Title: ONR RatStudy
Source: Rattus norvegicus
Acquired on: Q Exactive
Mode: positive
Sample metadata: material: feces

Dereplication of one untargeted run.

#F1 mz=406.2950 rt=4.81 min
(145.101 10) "C11H13+"
(147.117 28) "C11H15+"
(307.241 8) "C23H31+ (CH9NO4 lost)"
(325.252 67) "C23H33O+ (CH7NO3 lost)"
(326.255 19)
(335.237 8) "C24H31O+ (H9NO3 lost)"
(353.247 20) "C24H33O2+ (2 H2O + NH3 lost)"
(371.258 100) "C24H35O3+ (H2O + NH3 lost)"
(372.261 30)
(389.269 21) "C24H37O4+ (NH3 lost)"
Result: Likely formula C24H36O4 ([M+NH4]+, ion C24H40NO4+).
Possible structures for C24H36O4 [M+NH4]+ (probability): 3,12-Diketocholanic acid, CC(CCC(=O)O)C1CCC2C3CCC4CC(=O)CCC4(C)C3CC(=O)C12C 0.45; 3,7-Diketocholanic acid, CC(CCC(=O)O)C1CCC2C3C(=O)CC4CC(=O)CCC4(C)C3CCC12C 0.07; other 0.48

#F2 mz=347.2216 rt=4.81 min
(165.091 100) "C10H13O2+"
(166.094 11)
(177.091 15) "C11H13O2+"
(177.127 12) "C12H17O+"
(203.106 53) "C13H15O2+"
(205.122 15) "C13H17O2+"
(217.122 12) "C14H17O2+"
(311.200 16) "C21H27O2+ (2 H2O lost)"
(329.211 29) "C21H29O3+ (H2O lost)"
(347.222 23) "C21H31O4+ (precursor)"
Result: Likely formula C21H30O4 ([M+H]+, ion C21H31O4+).
Possible structures for C21H30O4 [M+H]+ (probability): Cc1c(C)c2c(c(C)c1O)C=CC(C)(CCCC(C)CCC(=O)O)O2 (in silico) 0.13; other 0.87

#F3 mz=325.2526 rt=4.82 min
(81.070 11) "C6H9+"
(95.085 16) "C7H11+"
(107.085 11) "C8H11+"
(109.101 12) "C8H13+"
(145.101 28) "C11H13+"
(147.117 66) "C11H15+"
(199.148 11) "C15H19+"
(213.164 11) "C16H21+"
(307.242 21) "C23H31+ (H2O lost)"
(325.252 100) "C23H33O+ (precursor)"
Result: Ion formula C23H33O+; adduct and structure open.

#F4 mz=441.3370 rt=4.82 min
(81.070 11) "C6H9+"
(95.085 11) "C7H11+"
(107.085 7) "C8H11+"
(109.101 13) "C8H13+"
(121.101 8)
(123.117 7) "C9H15+"
(149.096 100) "C10H13O+"
(150.099 10)
(189.127 7) "C13H17O+"
(423.328 6) "C29H43O2+ (H2O lost)"
Result: Ion formula C29H45O3+; adduct and structure open.

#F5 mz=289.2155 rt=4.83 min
(81.070 100) "C6H9+"
(95.085 42) "C7H11+"
(109.101 60) "C8H13+"
(133.101 79) "C10H13+"
(135.117 77) "C10H15+"
(145.101 46) "C11H13+"
(149.133 35) "C11H17+"
(207.138 67) "C13H19O2+ (C6H10 lost)"
(215.179 37) "C16H23+ (C3H6O2 lost)"
(289.215 98) "C19H29O2+ (precursor)"
Result: Ion formula C19H29O2+; adduct and structure open.

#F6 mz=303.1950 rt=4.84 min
(81.070 7) "C6H9+"
(95.086 11) "C7H11+"
(109.101 8) "C8H13+"
(121.101 23)
(137.096 21) "C9H13O+"
(139.112 10) "C9H15O+"
(149.096 10) "C10H13O+"
(177.091 18) "C11H13O2+"
(257.190 31) "C18H25O+ (CH2O2 lost)"
(303.195 100) "C19H27O3+ (precursor)"
Result: Ion formula C19H27O3+; adduct and structure open.

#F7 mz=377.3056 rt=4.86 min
(81.070 33) "C6H9+"
(85.065 85) "C5H9O+"
(95.086 51) "C7H11+"
(107.085 26) "C8H11+"
(109.101 38) "C8H13+"
(159.117 27) "C12H15+"
(227.179 28)
(341.284 100) "C24H37O+ (2 H2O lost)"
(342.287 28)
(359.295 51) "C24H39O2+ (H2O lost)"
Result: Ion formula C24H41O3+; adduct and structure open. Class: Steroids and steroid derivatives.

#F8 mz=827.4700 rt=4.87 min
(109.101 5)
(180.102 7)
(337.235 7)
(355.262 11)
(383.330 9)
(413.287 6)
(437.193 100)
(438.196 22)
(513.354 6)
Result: No confident match or formula.

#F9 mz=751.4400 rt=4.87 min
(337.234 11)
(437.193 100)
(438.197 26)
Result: No confident match or formula.

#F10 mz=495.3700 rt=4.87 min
(81.070 25) "C6H9+"
(95.086 23) "C7H11+"
(107.086 13) "C8H11+"
(109.101 23) "C8H13+"
(121.101 13)
(123.117 17) "C9H15+"
(149.096 100) "C10H13O+"
(163.075 20) "C10H11O2+"
(165.091 73) "C10H13O2+"
(205.122 17) "C13H17O2+"
Result: Likely formula C29H50O6 ([M+H]+, ion C29H51O6+).

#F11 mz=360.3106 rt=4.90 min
(71.086 28) "C5H11+"
(81.070 16) "C6H9+"
(99.080 31) "C6H11O+"
(147.117 22) "C11H15+"
(149.096 30) "C10H13O+"
(261.221 16) "C18H29O+ (C2H13NO3 lost)"
(279.231 100) "C18H31O2+ (C2H11NO2 lost)"
(280.235 21)
(297.242 92) "C18H33O3+ (C2H9NO lost)"
(298.245 22)
Result: Likely formula C20H38O4 ([M+NH4]+, ion C20H42NO4+).

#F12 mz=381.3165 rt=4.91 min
(95.086 24) "C7H11+"
(143.086 25) "C11H11+"
(145.101 51) "C11H13+"
(169.101 88) "C13H13+"
(183.117 27) "C14H15+"
(225.164 28) "C17H21+"
(251.179 100) "C19H23+"
(299.236 26) "C21H31O+ (C6H10 lost)"
(363.304 23) "C27H39+ (H2O lost)"
(381.315 82) "C27H41O+ (precursor)"
Result: Ion formula C27H41O+; adduct and structure open.

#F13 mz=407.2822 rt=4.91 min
(93.070 27) "C7H9+"
(95.085 52) "C7H11+"
(107.085 28) "C8H11+"
(151.075 35) "C9H11O2+"
(325.251 25) "C23H33O+ (CH6O4 lost)"
(335.237 31) "C24H31O+ (H8O4 lost)"
(353.247 100) "C24H33O2+ (3 H2O lost)"
(354.251 29)
(355.263 28)
(371.259 65) "C24H35O3+ (2 H2O lost)"
Result: Likely formula C24H38O5 ([M+H]+, ion C24H39O5+).

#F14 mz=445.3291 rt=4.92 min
(81.070 13) "C6H9+"
(95.085 13) "C7H11+"
(107.085 7) "C8H11+"
(109.101 12) "C8H13+"
(121.101 8)
(149.096 100) "C10H13O+"
(150.099 14)
(189.127 8) "C13H17O+"
(428.319 11)
(445.335 17) "C28H45O4+ (precursor)"
Result: Ion formula C28H45O4+; adduct and structure open.

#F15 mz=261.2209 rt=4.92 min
(81.070 52) "C6H9+"
(93.070 47) "C7H9+"
(95.086 48) "C7H11+"
(107.086 39) "C8H11+"
(119.086 43) "C9H11+"
(121.101 36)
(133.101 52) "C10H13+"
(147.117 85) "C11H15+"
(243.212 44) "C18H27+ (H2O lost)"
(261.221 100) "C18H29O+ (precursor)"
Result: Ion formula C18H29O+; adduct and structure open. Co-elutes with F11, which gives this ion as a fragment: possibly formed in the source.

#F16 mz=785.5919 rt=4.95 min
(81.070 6) "C6H9+"
(135.117 7) "C10H15+"
(149.132 5) "C11H17+"
(195.138 6) "C12H19O2+"
(215.179 9) "C16H23+"
(221.154 6) "C14H21O2+"
(321.257 6) "C24H33+"
(339.268 13) "C24H35O+"
(357.279 100) "C24H37O2+"
(358.282 22)
Result: Ion formula C48H81O8+; adduct and structure open.
Possible structures for C24H40O4 [2M+H]+ (probability): Deoxycholic acid, CC(CCC(=O)O)C1CCC2C3CCC4CC(O)CCC4(C)C3CC(O)C12C 0.30; ChenoDeoxyCholic acid, CC(CCC(=O)O)C1CCC2C3C(O)CC4CC(O)CCC4(C)C3CCC12C 0.13; Hyodeoxycholic acid, CC(CCC(=O)O)C1CCC2C3CC(O)C4CC(O)CCC4(C)C3CCC12C 0.05; CC(CCC(=O)O)C1CCC2C3CCC4CC(O)CCC4(C)C3C(O)CC12C 0.04; 1beta,3alpha-Dihydroxy-5beta-cholan-24-oic Acid, CC(CCC(=O)O)C1CCC2C3CCC4CC(O)CC(O)C4(C)C3CCC12C 0.03; other 0.45

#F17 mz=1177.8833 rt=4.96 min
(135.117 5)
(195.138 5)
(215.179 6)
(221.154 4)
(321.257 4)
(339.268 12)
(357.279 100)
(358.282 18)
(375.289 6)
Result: Not annotated.

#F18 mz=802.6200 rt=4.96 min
(135.117 5) "C10H15+"
(215.179 7) "C16H23+"
(339.268 12) "C24H35O+"
(355.263 7) "C24H35O2+"
(356.266 8)
(357.279 100) "C24H37O2+"
(358.282 23)
(375.288 8) "C24H39O3+"
(410.325 7) "C24H44NO4+"
(413.266 7)
Result: Ion formula C48H84NO8+; adduct and structure open. This ion alone may not settle the call.

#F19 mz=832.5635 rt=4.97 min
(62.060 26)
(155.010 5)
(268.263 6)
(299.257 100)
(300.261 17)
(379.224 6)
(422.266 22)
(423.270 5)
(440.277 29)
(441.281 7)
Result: No confident match or formula.

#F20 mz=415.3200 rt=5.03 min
(81.070 56) "C6H9+"
(95.085 73) "C7H11+"
(107.085 40) "C8H11+"
(109.101 41) "C8H13+"
(119.085 81) "C9H11+"
(121.101 38)
(137.132 43) "C10H17+"
(159.117 36) "C12H15+"
(397.310 100) "C27H41O2+ (H2O lost)"
(415.322 59) "C27H43O3+ (precursor)"
Result: Ion formula C27H43O3+; adduct and structure open.

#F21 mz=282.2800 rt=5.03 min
(57.070 22) "C4H9+"
(69.070 37) "C5H9+"
(71.086 23) "C5H11+"
(81.070 44) "C6H9+"
(83.086 34) "C6H11+"
(95.085 38) "C7H11+"
(97.101 24) "C7H13+"
(109.101 30) "C8H13+"
(133.065 24)
(282.278 100) "C18H36NO+ (precursor)"
Result: Ion formula C18H36NO+; adduct and structure open.

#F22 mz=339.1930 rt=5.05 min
(253.195 6) "C19H25+ (CH3NaO3 lost)"
(299.200 4)
(321.182 100) "C20H26NaO2+ (H2O lost)"
(322.185 24)
(339.193 17) "C20H28NaO3+ (precursor)"
Result: Ion formula C20H28NaO3+; adduct and structure open.

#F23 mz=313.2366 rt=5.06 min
(71.086 12) "C5H11+"
(81.070 8) "C6H9+"
(93.070 7) "C7H9+"
(95.085 10) "C7H11+"
(99.080 10) "C6H11O+"
(151.112 12) "C10H15O+"
(277.216 49) "C18H29O2+ (2 H2O lost)"
(278.219 11)
(295.226 100) "C18H31O3+ (H2O lost)"
(296.229 23)
Result: Likely formula C18H32O4 ([M+H]+, ion C18H33O4+).

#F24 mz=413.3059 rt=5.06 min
(81.070 83) "C6H9+"
(95.086 97) "C7H11+"
(107.086 57) "C8H11+"
(109.101 75) "C8H13+"
(121.101 63)
(145.101 53) "C11H13+"
(147.117 65) "C11H15+"
(161.133 53) "C12H17+"
(395.293 65) "C27H39O2+ (H2O lost)"
(413.306 100) "C27H41O3+ (precursor)"
Result: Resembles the [M+H-H2O]+ spectrum of Asiatic Acid (CC1CCC2(C(=O)O)CCC3(C)C(=CCC4C5(C)CC(O)C(O)C(C)(CO)C5CCC43C)C2C1C, m/z 471.3469); the precursor differs by -C3H6O. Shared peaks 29, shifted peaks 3. Ion formula C27H41O3+. The formula is firmer than the structure.

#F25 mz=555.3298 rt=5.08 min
(81.070 15) "C6H9+"
(109.101 13) "C8H13+"
(121.101 12)
(147.044 100) "C9H7O2+"
(147.117 13) "C11H15+"
(159.117 19) "C12H15+"
(165.055 34) "C9H9O3+"
(337.252 15) "C24H33O+"
(355.263 59) "C24H35O2+"
(356.267 17)
Result: Likely formula C33H46O7 ([M+H]+, ion C33H47O7+).

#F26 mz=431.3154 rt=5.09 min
(69.070 37) "C5H9+"
(81.070 59) "C6H9+"
(95.085 69) "C7H11+"
(107.085 56) "C8H11+"
(109.101 55) "C8H13+"
(119.085 69) "C9H11+"
(121.101 42)
(395.293 53) "C27H39O2+ (2 H2O lost)"
(413.303 100) "C27H41O3+ (H2O lost)"
(431.317 54) "C27H43O4+ (precursor)"
Result: Ion formula C27H43O4+; adduct and structure open. Class: Steroids and steroid derivatives.

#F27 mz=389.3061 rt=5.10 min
(81.070 56) "C6H9+"
(95.085 29) "C7H11+"
(133.101 22) "C10H13+"
(135.117 41) "C10H15+"
(147.117 25) "C11H15+"
(161.132 55) "C12H17+"
(175.148 26) "C13H19+"
(235.169 23) "C15H23O2+"
(371.294 100) "C25H39O2+ (H2O lost)"
(372.298 29)
Result: Ion formula C25H41O3+; adduct and structure open.

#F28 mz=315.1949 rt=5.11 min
(187.112 100) "C13H15O+"
(188.115 14)
(199.111 8) "C14H15O+"
(213.127 5) "C15H17O+"
(227.143 6) "C16H19O+ (C4H8O2 lost)"
(269.190 7) "C19H25O+ (CH2O2 lost)"
(315.195 59) "C20H27O3+ (precursor)"
Result: Neutral formula C20H26O3 ([M+H]+); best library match 1,4a-dimethyl-9-oxo-7-propan-2-yl-3,4,10,10a-tetrahydro-2H-phenanthrene-1-carboxylic acid, SMILES O=C1CC2C(C)(C(=O)O)CCCC2(C)c2ccc(C(C)C)cc21. No standard was run, so an isomer is possible.

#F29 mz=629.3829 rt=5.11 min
(187.112 52) "C13H15O+"
(188.115 6)
(269.189 5) "C19H25O+"
(315.195 100) "C20H27O3+"
(316.198 19)
Result: Ion formula C40H53O6+; adduct and structure open.

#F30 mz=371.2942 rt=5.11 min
(81.070 80) "C6H9+"
(95.085 46) "C7H11+"
(121.101 38)
(135.117 54) "C10H15+"
(147.117 38) "C11H15+"
(149.132 36) "C11H17+"
(161.132 86) "C12H17+"
(175.148 38) "C13H19+"
(235.169 36) "C15H23O2+"
(371.295 100) "C25H39O2+ (precursor)"
Result: Ion formula C25H39O2+; adduct and structure open.
